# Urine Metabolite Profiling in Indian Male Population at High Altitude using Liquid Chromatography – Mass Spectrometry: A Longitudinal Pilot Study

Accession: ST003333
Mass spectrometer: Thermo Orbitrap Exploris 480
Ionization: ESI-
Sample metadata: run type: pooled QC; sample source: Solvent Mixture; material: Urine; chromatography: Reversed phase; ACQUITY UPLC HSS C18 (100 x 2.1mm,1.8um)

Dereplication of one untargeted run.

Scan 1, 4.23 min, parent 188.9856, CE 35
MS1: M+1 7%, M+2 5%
strong (>30%): 109.029 [C6H5O2- loss of SO3] 188.986 [precursor]
medium (5-30%): 79.957 129.055 110.032
weak (<5%): 127.076 74.025 59.014
Call: Ion C6H5O5S-, likely [M-H]- of C6H6O5S; structure open. Confidence 0.99.
Candidates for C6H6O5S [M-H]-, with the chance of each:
- Pyrocatechol sulfate, O=S(=O)(O)Oc1ccccc1O, p=0.07
- resorcinol sulfate, O=S(=O)(O)Oc1cccc(O)c1, p=0.07
- Quinol sulfate, O=S(=O)(O)Oc1ccc(O)cc1, p=0.04
- something else, p=0.82

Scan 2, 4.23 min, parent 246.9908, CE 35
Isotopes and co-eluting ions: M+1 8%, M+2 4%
strong (>30%): 123.045 [C7H7O2- loss of CO5S]
medium (5-30%): 246.991 [precursor] 203.001 [C7H7O5S- loss of CO2] 124.048 167.034 [C8H7O4- loss of SO3]
Call: Ion C8H7O7S-, likely [M-H]- of C8H8O7S; structure open. Confidence 1.00.
Candidates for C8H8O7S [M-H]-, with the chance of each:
- 2-[4-hydroxy-3-(sulfooxy)phenyl]acetic acid, O=C(O)Cc1ccc(O)c(OS(=O)(=O)O)c1, p=0.13
- Sulfonyloxydihydroxyphenylacetic acid, O=C(O)Cc1ccc(OS(=O)(=O)O)c(O)c1, p=0.09
- something else, p=0.78

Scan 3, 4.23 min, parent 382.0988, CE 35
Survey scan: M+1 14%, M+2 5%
strong (>30%): 206.068 [C8H8N5O2- loss of C6H8O6] 134.047 [C5H4N5-] 115.003 [C4H3O4-] 188.092 116.035
medium (5-30%): 194.045 74.024 266.089 [C10H12N5O4- loss of C4H4O4] 150.055 71.014 [C3H3O2-] 250.057 [C9H8N5O4- loss of C5H8O4] 162.078 207.070 135.031
weak (<5%): 187.061 135.050 113.024 382.100 [precursor] 99.008 125.060 232.047 [C9H6N5O3- loss of C5H10O5] 188.057 [C8H6N5O- loss of C6H10O7] 83.050 59.014 75.009 170.082 139.040
Call: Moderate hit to S-N6-succinyladenosine, O=C(O)CC(Nc1ncnc2c1ncn2C1OC(CO)C(O)C1O)C(=O)O; C14H17N5O8 as [M-H]-. The formula is firmer than the structure.
